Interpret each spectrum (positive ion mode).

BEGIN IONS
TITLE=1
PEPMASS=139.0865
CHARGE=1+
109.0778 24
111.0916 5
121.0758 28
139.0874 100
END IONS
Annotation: Likely formula C7H10N2O ([M+H]+, ion C7H11N2O+). Confidence 0.92. tR 4.1 min.
Chance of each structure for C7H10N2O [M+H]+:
- [2-(1H-imidazol-2-yl)cyclopropyl]methanol, OCC1CC1c1ncc[nH]1 0.15
- 2-(6-methylpyrazin-2-yl)ethanol, Cc1cncc(CCO)n1 0.07
- [(2-methyl-3-pyridinyl)amino]methanol, Cc1ncccc1NCO 0.06
- something else 0.72
Peak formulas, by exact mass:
- 111.0916 = C6H11N2+ (loss of CO)
- 121.0758 = C7H9N2+ (loss of H2O)
- 139.0874 = C7H11N2O+ precursor

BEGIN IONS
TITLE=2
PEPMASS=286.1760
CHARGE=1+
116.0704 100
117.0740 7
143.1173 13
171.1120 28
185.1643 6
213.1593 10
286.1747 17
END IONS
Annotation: Likely formula C13H23N3O4 ([M+H]+, ion C13H24N3O4+). Confidence 0.99. tR 0.8 min.
Chance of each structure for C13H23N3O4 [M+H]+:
- Ala-Val-Pro, CC(N)C(=O)NC(C(=O)N1CCCC1C(=O)O)C(C)C 0.05
- CC(C)CC(N)C(=O)NCC(=O)N1CCCC1C(=O)O 0.05
- Gly-Leu-Pro, CC(C)CC(NC(=O)CN)C(=O)N1CCCC1C(=O)O 0.04
- something else 0.86
Peak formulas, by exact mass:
- 116.0704 = C5H10NO2+ (loss of C8H14N2O2)
- 143.1173 = C7H15N2O+ (loss of C6H9NO3)
- 171.1120 = C8H15N2O2+ (loss of C5H9NO2)
- 185.1643 = C10H21N2O+ (loss of C3H3NO3)
- 213.1593 = C11H21N2O2+ (loss of C2H3NO2)
- 286.1747 = C13H24N3O4+ precursor

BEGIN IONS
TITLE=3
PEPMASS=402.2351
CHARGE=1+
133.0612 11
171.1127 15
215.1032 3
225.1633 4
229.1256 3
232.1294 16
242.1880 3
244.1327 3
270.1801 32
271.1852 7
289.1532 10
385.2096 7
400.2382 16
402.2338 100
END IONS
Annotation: Likely formula C17H31N5O6 ([M+H]+, ion C17H32N5O6+). Class: Polypeptides. Confidence 0.98. tR 1.4 min.
Peak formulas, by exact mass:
- 133.0612 = C4H9N2O3+
- 171.1127 = C8H15N2O2+
- 215.1032 = C9H15N2O4+ (loss of C8H17N3O2)
- 232.1294 = C9H18N3O4+ (loss of C8H14N2O2)
- 242.1880 = C12H24N3O2+ (loss of C5H8N2O4)
- 244.1327 = C15H18NO2+ (loss of C2H14N4O4)
- 270.1801 = C13H24N3O3+ (loss of C4H8N2O3)
- 385.2096 = C17H29N4O6+ (loss of NH3)
- 402.2338 = C17H32N5O6+ precursor

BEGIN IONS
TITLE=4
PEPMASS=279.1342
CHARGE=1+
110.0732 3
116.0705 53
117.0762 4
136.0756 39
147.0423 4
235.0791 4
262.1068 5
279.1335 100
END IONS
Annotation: Level 3: C14H18N2O4 | [M+H]+ | tyrosyl-proline or isomer | NC(Cc1ccc(O)cc1)C(=O)N1CCCC1C(=O)O. (Organic acids and derivatives / Carboxylic acids and derivatives). tR 0.8 min.
Peak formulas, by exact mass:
- 116.0705 = C5H10NO2+ (loss of C9H9NO2)
- 136.0756 = C8H10NO+ (loss of C6H9NO3)
- 147.0423 = C9H7O2+ (loss of C5H12N2O2)
- 262.1068 = C14H16NO4+ (loss of NH3)
- 279.1335 = C14H19N2O4+ precursor

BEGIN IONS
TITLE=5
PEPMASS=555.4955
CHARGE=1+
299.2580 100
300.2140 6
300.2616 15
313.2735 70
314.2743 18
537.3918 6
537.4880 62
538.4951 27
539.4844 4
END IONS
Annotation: Likely formula C34H66O5 ([M+H]+, ion C34H67O5+). Confidence 0.97. tR 9.1 min.
Peak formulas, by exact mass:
- 299.2580 = C18H35O3+
- 313.2735 = C19H37O3+
- 537.4880 = C34H65O4+ (loss of H2O)

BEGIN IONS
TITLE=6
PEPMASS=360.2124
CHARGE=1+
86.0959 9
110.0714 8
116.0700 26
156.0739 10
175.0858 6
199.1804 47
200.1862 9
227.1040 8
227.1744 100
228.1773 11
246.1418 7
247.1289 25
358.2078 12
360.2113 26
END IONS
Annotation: Likely formula C16H29N3O6 ([M+H]+, ion C16H30N3O6+). Confidence 0.94. tR 1.5 min.
Chance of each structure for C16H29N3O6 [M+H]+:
- Leu-Leu-Asp, CC(C)CC(N)C(=O)NC(CC(C)C)C(=O)NC(CC(=O)O)C(=O)O 0.11
- Ile-Ile-Asp, CCC(C)C(N)C(=O)NC(C(=O)NC(CC(=O)O)C(=O)O)C(C)CC 0.10
- Leu-Ile-Asp, CCC(C)C(NC(=O)C(N)CC(C)C)C(=O)NC(CC(=O)O)C(=O)O 0.10
- Ile-Leu-Asp, CCC(C)C(N)C(=O)NC(CC(C)C)C(=O)NC(CC(=O)O)C(=O)O 0.10
- something else 0.59
Peak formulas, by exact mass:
- 86.0959 = C5H12N+
- 110.0714 = C5H8N3+
- 116.0700 = C5H10NO2+
- 175.0858 = C10H11N2O+ (loss of C6H19NO5)
- 199.1804 = C11H23N2O+ (loss of C5H7NO5)
- 227.1744 = C12H23N2O2+ (loss of C4H7NO4)
- 246.1418 = C10H20N3O4+ (loss of C6H10O2)
- 247.1289 = C10H19N2O5+ (loss of C6H11NO)
- 360.2113 = C16H30N3O6+ precursor

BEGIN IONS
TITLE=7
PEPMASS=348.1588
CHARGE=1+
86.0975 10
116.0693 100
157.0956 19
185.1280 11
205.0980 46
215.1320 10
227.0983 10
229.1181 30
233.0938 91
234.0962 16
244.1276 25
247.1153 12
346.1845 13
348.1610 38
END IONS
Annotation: Likely formula C14H25N3O5S ([M+H]+, ion C14H26N3O5S+). Class: Carboxylic acids and derivatives. Confidence 0.96. tR 1.3 min.
Chance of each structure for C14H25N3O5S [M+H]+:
- Thr-Met-Pro, CSCCC(NC(=O)C(N)C(C)O)C(=O)N1CCCC1C(=O)O 0.43
- something else 0.57
Peak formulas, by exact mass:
- 86.0975 = C5H12N+
- 116.0693 = C5H10NO2+
- 157.0956 = C7H13N2O2+ (loss of C7H13NO3S)
- 185.1280 = C9H17N2O2+ (loss of C5H9NO3S)
- 229.1181 = C10H17N2O4+ (loss of C4H9NOS)
- 244.1276 = C10H18N3O4+ (loss of C4H8OS)
- 348.1610 = C14H26N3O5S+ precursor

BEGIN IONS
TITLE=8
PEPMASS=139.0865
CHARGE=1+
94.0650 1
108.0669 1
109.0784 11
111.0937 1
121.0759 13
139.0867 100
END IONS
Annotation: Likely formula C7H10N2O ([M+H]+, ion C7H11N2O+). Confidence 0.94. tR 1.1 min.
Chance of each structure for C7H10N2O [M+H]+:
- 2-(2-methylidene-1H-pyrazin-3-yl)ethanol, C=C1NC=CN=C1CCO 0.28
- 2-(6-methylpyrazin-2-yl)ethanol, Cc1cncc(CCO)n1 0.10
- (3-amino-5-methyl-4-pyridinyl)methanol, Cc1cncc(N)c1CO 0.06
- something else 0.56
Peak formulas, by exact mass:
- 94.0650 = C6H8N+ (loss of CH3NO)
- 121.0759 = C7H9N2+ (loss of H2O)
- 139.0867 = C7H11N2O+ precursor

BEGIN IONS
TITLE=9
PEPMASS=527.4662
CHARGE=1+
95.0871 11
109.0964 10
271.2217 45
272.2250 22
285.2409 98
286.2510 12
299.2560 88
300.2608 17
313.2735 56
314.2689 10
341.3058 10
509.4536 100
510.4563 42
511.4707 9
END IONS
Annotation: Tentative composition C32H63O5+. tR 8.7 min.
Peak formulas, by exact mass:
- 95.0871 = C7H11+
- 285.2409 = C17H33O3+
- 299.2560 = C18H35O3+
- 313.2735 = C19H37O3+
- 341.3058 = C21H41O3+ (loss of C11H22O2)
- 509.4536 = C32H61O4+ (loss of H2O)

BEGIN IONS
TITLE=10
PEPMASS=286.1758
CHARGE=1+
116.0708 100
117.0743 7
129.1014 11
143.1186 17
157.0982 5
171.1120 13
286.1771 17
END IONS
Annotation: Likely formula C13H23N3O4 ([M+H]+, ion C13H24N3O4+). Confidence 0.95. tR 2.0 min.
Chance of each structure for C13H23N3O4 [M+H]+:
- Ala-Val-Pro, CC(N)C(=O)NC(C(=O)N1CCCC1C(=O)O)C(C)C 0.05
- CC(C)CC(N)C(=O)NCC(=O)N1CCCC1C(=O)O 0.05
- Gly-Leu-Pro, CC(C)CC(NC(=O)CN)C(=O)N1CCCC1C(=O)O 0.04
- something else 0.86
Peak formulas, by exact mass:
- 116.0708 = C5H10NO2+ (loss of C8H14N2O2)
- 129.1014 = C6H13N2O+ (loss of C7H11NO3)
- 143.1186 = C7H15N2O+ (loss of C6H9NO3)
- 157.0982 = C7H13N2O2+ (loss of C6H11NO2)
- 171.1120 = C8H15N2O2+ (loss of C5H9NO2)
- 286.1771 = C13H24N3O4+ precursor

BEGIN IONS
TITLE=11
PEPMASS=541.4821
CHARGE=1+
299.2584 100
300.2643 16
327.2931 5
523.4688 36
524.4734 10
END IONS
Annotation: Likely formula C33H64O5 ([M+H]+, ion C33H65O5+). Class: Glycerolipids. Confidence 0.98. tR 8.8 min.
Peak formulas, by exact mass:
- 299.2584 = C18H35O3+
- 523.4688 = C33H63O4+ (loss of H2O)

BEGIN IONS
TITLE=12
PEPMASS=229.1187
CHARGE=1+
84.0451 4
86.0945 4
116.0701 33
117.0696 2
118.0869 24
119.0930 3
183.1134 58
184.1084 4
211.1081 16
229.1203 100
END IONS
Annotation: Composition C10H17N2O4+; not identified further. Class: Carboxylic acids and derivatives. May be an in-source fragment. Confidence 1.00. tR 1.5 min.
Peak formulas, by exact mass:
- 84.0451 = C4H6NO+ (loss of C6H11NO3)
- 86.0945 = C5H12N+ (loss of C5H5NO4)
- 116.0701 = C5H10NO2+ (loss of C5H7NO2)
- 117.0696 = C9H9+ (loss of CH8N2O4)
- 118.0869 = C5H12NO2+ (loss of C5H5NO2)
- 183.1134 = C9H15N2O2+ (loss of CH2O2)
- 211.1081 = C10H15N2O3+ (loss of H2O)
- 229.1203 = C10H17N2O4+ precursor

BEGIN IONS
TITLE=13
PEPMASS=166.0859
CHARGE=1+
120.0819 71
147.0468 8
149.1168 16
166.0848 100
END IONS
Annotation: Likely formula C9H11NO2 ([M+H]+, ion C9H12NO2+). Confidence 0.97. tR 1.3 min.
Chance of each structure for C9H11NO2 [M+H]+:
- Phenylalanine, NC(Cc1ccccc1)C(=O)O 0.34
- something else 0.66
Peak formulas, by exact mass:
- 120.0819 = C8H10N+ (loss of CH2O2)
- 166.0848 = C9H12NO2+ precursor

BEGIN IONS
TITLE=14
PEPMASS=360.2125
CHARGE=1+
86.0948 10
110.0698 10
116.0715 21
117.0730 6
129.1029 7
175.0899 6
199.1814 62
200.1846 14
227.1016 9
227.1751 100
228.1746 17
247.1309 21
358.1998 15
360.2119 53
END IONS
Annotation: Likely formula C16H29N3O6 ([M+H]+, ion C16H30N3O6+). Confidence 0.96. tR 1.6 min.
Chance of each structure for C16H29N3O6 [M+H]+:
- Leu-Leu-Asp, CC(C)CC(N)C(=O)NC(CC(C)C)C(=O)NC(CC(=O)O)C(=O)O 0.11
- Ile-Ile-Asp, CCC(C)C(N)C(=O)NC(C(=O)NC(CC(=O)O)C(=O)O)C(C)CC 0.10
- Leu-Ile-Asp, CCC(C)C(NC(=O)C(N)CC(C)C)C(=O)NC(CC(=O)O)C(=O)O 0.10
- Ile-Leu-Asp, CCC(C)C(N)C(=O)NC(CC(C)C)C(=O)NC(CC(=O)O)C(=O)O 0.10
- something else 0.59
Peak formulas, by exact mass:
- 86.0948 = C5H12N+
- 110.0698 = C5H8N3+
- 116.0715 = C5H10NO2+
- 129.1029 = C6H13N2O+
- 199.1814 = C11H23N2O+ (loss of C5H7NO5)
- 227.1016 = C10H15N2O4+ (loss of C6H15NO2)
- 227.1751 = C12H23N2O2+ (loss of C4H7NO4)
- 360.2119 = C16H30N3O6+ precursor

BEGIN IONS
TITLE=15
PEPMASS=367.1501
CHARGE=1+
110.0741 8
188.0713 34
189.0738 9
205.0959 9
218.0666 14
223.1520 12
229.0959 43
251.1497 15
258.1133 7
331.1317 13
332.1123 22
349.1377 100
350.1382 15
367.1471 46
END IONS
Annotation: Likely formula C17H22N2O7 ([M+H]+, ion C17H23N2O7+). Confidence 0.96. tR 1.2 min.
Peak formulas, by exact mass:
- 188.0713 = C11H10NO2+ (loss of C6H13NO5)
- 205.0959 = C11H13N2O2+ (loss of C6H10O5)
- 218.0666 = C8H12NO6+ (loss of C9H11NO)
- 229.0959 = C13H13N2O2+ (loss of C4H10O5)
- 258.1133 = C15H16NO3+ (loss of C2H7NO4)
- 331.1317 = C17H19N2O5+ (loss of 2 H2O)
- 332.1123 = C17H18NO6+ (loss of H2O + NH3)
- 349.1377 = C17H21N2O6+ (loss of H2O)
- 367.1471 = C17H23N2O7+ precursor

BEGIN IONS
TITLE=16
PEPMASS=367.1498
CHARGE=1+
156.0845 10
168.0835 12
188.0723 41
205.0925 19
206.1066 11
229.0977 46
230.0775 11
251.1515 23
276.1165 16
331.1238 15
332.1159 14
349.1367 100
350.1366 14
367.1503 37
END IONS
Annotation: Likely formula C17H22N2O7 ([M+H]+, ion C17H23N2O7+). Confidence 0.94. tR 1.1 min.
Peak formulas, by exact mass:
- 188.0723 = C11H10NO2+ (loss of C6H13NO5)
- 229.0977 = C13H13N2O2+ (loss of C4H10O5)
- 332.1159 = C17H18NO6+ (loss of H2O + NH3)
- 349.1367 = C17H21N2O6+ (loss of H2O)
- 367.1503 = C17H23N2O7+ precursor

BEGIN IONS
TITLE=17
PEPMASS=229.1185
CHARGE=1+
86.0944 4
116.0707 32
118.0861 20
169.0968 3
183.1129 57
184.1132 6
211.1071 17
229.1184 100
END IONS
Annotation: Composition C10H17N2O4+; not identified further. Class: Carboxylic acids and derivatives. May be an in-source fragment. Confidence 1.00. tR 1.5 min.
Peak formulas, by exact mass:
- 86.0944 = C5H12N+ (loss of C5H5NO4)
- 116.0707 = C5H10NO2+ (loss of C5H7NO2)
- 118.0861 = C5H12NO2+ (loss of C5H5NO2)
- 169.0968 = C8H13N2O2+ (loss of C2H4O2)
- 183.1129 = C9H15N2O2+ (loss of CH2O2)
- 211.1071 = C10H15N2O3+ (loss of H2O)
- 229.1184 = C10H17N2O4+ precursor

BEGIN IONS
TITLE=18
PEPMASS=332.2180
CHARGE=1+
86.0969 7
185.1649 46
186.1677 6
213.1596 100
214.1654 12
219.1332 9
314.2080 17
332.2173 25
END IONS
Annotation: Likely formula C15H29N3O5 ([M+H]+, ion C15H30N3O5+). Confidence 1.00. tR 1.0 min.
Chance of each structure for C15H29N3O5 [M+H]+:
- Ile-Val-Thr, CCC(C)C(N)C(=O)NC(C(=O)NC(C(=O)O)C(C)O)C(C)C 0.07
- Leu-Val-Thr, CC(C)CC(N)C(=O)NC(C(=O)NC(C(=O)O)C(C)O)C(C)C 0.06
- something else 0.87
Peak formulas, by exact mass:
- 86.0969 = C5H12N+
- 185.1649 = C10H21N2O+ (loss of C5H9NO4)
- 213.1596 = C11H21N2O2+ (loss of C4H9NO3)
- 219.1332 = C9H19N2O4+ (loss of C6H11NO)
- 314.2080 = C15H28N3O4+ (loss of H2O)
- 332.2173 = C15H30N3O5+ precursor

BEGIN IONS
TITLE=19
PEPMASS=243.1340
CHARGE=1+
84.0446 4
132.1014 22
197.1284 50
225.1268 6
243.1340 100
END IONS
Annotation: Likely formula C11H18N2O4 ([M+H]+, ion C11H19N2O4+). Class: Carboxylic acids and derivatives. Confidence 0.88. tR 2.4 min.
Chance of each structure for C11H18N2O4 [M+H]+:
- Pyroglutamylleucine, CC(C)CC(NC(=O)C1CCC(=O)N1)C(=O)O 0.35
- 2-[(5-oxopyrrolidine-2-carbonyl)amino]hexanoic acid, CCCCC(NC(=O)C1CCC(=O)N1)C(=O)O 0.06
- PyroglutamylIsoleucine, CCC(C)C(NC(=O)C1CCC(=O)N1)C(=O)O 0.05
- something else 0.54
Peak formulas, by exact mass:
- 84.0446 = C4H6NO+ (loss of C7H13NO3)
- 132.1014 = C6H14NO2+ (loss of C5H5NO2)
- 197.1284 = C10H17N2O2+ (loss of CH2O2)
- 243.1340 = C11H19N2O4+ precursor

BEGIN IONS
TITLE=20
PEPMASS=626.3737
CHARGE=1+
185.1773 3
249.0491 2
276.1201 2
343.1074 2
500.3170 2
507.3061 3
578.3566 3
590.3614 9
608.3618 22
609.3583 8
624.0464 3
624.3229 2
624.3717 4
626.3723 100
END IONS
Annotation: C41H50F2NO2+ fits the precursor and fragments; [M+H]+ of C41H49F2NO2. Structure not assigned. tR 4.9 min.
Peak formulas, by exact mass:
- 249.0491 = C17H7F2+
- 343.1074 = C26H15O+
- 500.3170 = C34H40F2N+ (loss of C7H10O2)
- 578.3566 = C40H46F2N+ (loss of CH4O2)
- 590.3614 = C41H46F2N+ (loss of 2 H2O)
- 608.3618 = C41H48F2NO+ (loss of H2O)
- 609.3583 = C41H47F2O2+ (loss of NH3)
- 626.3723 = C41H50F2NO2+ precursor

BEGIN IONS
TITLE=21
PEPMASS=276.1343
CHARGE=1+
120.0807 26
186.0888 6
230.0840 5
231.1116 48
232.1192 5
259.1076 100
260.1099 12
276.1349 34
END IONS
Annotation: Composition C14H18N3O3+; not identified further. Class: Carboxylic acids and derivatives. Confidence 1.00. tR 1.7 min.
Chance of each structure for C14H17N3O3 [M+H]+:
- Cyclo(S-Phe-S-Gln), NC(=O)CCC1NC(=O)C(Cc2ccccc2)NC1=O 0.30
- something else 0.70
Peak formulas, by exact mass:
- 120.0807 = C8H10N+ (loss of C6H8N2O3)
- 186.0888 = C7H12N3O3+ (loss of C7H6)
- 231.1116 = C13H15N2O2+ (loss of CH3NO)
- 259.1076 = C14H15N2O3+ (loss of NH3)
- 276.1349 = C14H18N3O3+ precursor

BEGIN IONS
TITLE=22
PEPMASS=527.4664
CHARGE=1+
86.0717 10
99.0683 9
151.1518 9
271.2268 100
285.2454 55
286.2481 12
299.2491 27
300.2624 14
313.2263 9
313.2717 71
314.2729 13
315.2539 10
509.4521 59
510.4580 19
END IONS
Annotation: Tentative composition C32H63O5+. tR 8.7 min.
Peak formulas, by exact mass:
- 271.2268 = C16H31O3+
- 285.2454 = C17H33O3+
- 313.2717 = C19H37O3+
- 315.2539 = C18H35O4+
- 509.4521 = C32H61O4+ (loss of H2O)

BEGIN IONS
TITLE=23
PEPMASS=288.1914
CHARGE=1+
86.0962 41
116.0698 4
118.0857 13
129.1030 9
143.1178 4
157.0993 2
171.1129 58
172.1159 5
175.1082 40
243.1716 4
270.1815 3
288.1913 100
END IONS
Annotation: Likely formula C13H25N3O4 ([M+H]+, ion C13H26N3O4+). Confidence 0.99. tR 2.0 min.
Chance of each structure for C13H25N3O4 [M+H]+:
- Ile-Gly-Val, CCC(C)C(N)C(=O)NCC(=O)NC(C(=O)O)C(C)C 0.05
- Leu-Gly-Val, CC(C)CC(N)C(=O)NCC(=O)NC(C(=O)O)C(C)C 0.05
- something else 0.90
Peak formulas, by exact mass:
- 86.0962 = C5H12N+
- 116.0698 = C5H10NO2+ (loss of C8H16N2O2)
- 118.0857 = C5H12NO2+ (loss of C8H14N2O2)
- 129.1030 = C6H13N2O+ (loss of C7H13NO3)
- 143.1178 = C7H15N2O+ (loss of C6H11NO3)
- 157.0993 = C12H13+ (loss of CH13N3O4)
- 171.1129 = C8H15N2O2+ (loss of C5H11NO2)
- 175.1082 = C7H15N2O3+ (loss of C6H11NO)
- 243.1716 = C12H23N2O3+ (loss of CH3NO)
- 270.1815 = C13H24N3O3+ (loss of H2O)
- 288.1913 = C13H26N3O4+ precursor

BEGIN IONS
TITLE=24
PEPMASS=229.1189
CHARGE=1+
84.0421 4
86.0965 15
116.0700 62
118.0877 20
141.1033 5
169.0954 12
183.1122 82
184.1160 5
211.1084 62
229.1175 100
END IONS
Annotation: Composition C10H17N2O4+; not identified further. Class: Carboxylic acids and derivatives. Confidence 1.00. tR 1.5 min.
Peak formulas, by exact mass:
- 86.0965 = C5H12N+ (loss of C5H5NO4)
- 116.0700 = C5H10NO2+ (loss of C5H7NO2)
- 118.0877 = C5H12NO2+ (loss of C5H5NO2)
- 141.1033 = C7H13N2O+ (loss of C3H4O3)
- 169.0954 = C8H13N2O2+ (loss of C2H4O2)
- 183.1122 = C9H15N2O2+ (loss of CH2O2)
- 211.1084 = C10H15N2O3+ (loss of H2O)
- 229.1175 = C10H17N2O4+ precursor

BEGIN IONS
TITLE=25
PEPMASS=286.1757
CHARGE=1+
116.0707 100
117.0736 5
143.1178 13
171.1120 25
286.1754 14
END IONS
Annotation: Likely formula C13H23N3O4 ([M+H]+, ion C13H24N3O4+). Confidence 0.97. tR 0.9 min.
Chance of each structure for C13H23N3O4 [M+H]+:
- Gly-Leu-Pro, CC(C)CC(NC(=O)CN)C(=O)N1CCCC1C(=O)O 0.14
- Ala-Val-Pro, CC(N)C(=O)NC(C(=O)N1CCCC1C(=O)O)C(C)C 0.09
- Gly-Ile-Pro, CCC(C)C(NC(=O)CN)C(=O)N1CCCC1C(=O)O 0.06
- CC(C)CC(N)C(=O)NCC(=O)N1CCCC1C(=O)O 0.06
- Val-Ala-Pro, CC(NC(=O)C(N)C(C)C)C(=O)N1CCCC1C(=O)O 0.03
- something else 0.62
Peak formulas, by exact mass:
- 116.0707 = C5H10NO2+ (loss of C8H14N2O2)
- 143.1178 = C7H15N2O+ (loss of C6H9NO3)
- 171.1120 = C8H15N2O2+ (loss of C5H9NO2)
- 286.1754 = C13H24N3O4+ precursor

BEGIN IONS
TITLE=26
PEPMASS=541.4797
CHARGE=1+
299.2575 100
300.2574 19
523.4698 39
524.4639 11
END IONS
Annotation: Likely formula C33H64O5 ([M+H]+, ion C33H65O5+). Class: Glycerolipids. Confidence 0.96. tR 8.8 min.
Peak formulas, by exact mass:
- 299.2575 = C18H35O3+
- 523.4698 = C33H63O4+ (loss of H2O)

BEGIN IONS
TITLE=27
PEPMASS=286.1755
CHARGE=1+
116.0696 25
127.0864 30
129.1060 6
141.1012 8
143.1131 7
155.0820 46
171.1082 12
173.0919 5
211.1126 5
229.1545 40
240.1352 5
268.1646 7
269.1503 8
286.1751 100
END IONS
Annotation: Likely formula C13H23N3O4 ([M+H]+, ion C13H24N3O4+). Class: Polypeptides. Confidence 0.94. tR 1.4 min.
Chance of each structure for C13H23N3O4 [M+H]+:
- Gly-Pro-Ile, CCC(C)C(NC(=O)C1CCCN1C(=O)CN)C(=O)O 0.20
- Gly-Pro-Leu, CC(C)CC(NC(=O)C1CCCN1C(=O)CN)C(=O)O 0.17
- something else 0.63
Peak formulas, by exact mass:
- 116.0696 = C5H10NO2+ (loss of C8H14N2O2)
- 127.0864 = C6H11N2O+ (loss of C7H13NO3)
- 141.1012 = C7H13N2O+ (loss of C6H11NO3)
- 155.0820 = C7H11N2O2+ (loss of C6H13NO2)
- 173.0919 = C7H13N2O3+ (loss of C6H11NO)
- 229.1545 = C11H21N2O3+ (loss of C2H3NO)
- 240.1352 = C11H18N3O3+ (loss of C2H6O)
- 268.1646 = C13H22N3O3+ (loss of H2O)
- 269.1503 = C13H21N2O4+ (loss of NH3)
- 286.1751 = C13H24N3O4+ precursor

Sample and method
Sample origin: Staphylococcus succinus
Acquired on: maXis
Study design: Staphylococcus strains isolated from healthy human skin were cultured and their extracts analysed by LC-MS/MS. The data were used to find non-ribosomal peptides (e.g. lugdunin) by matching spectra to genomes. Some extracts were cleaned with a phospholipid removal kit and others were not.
Sample metadata: material: bacterial culture supernatant extract; medium: Tryptic Soy Broth; setting: healthy human skin isolate; extract: methanol
Study: Staphylococcus healthy skin isolates
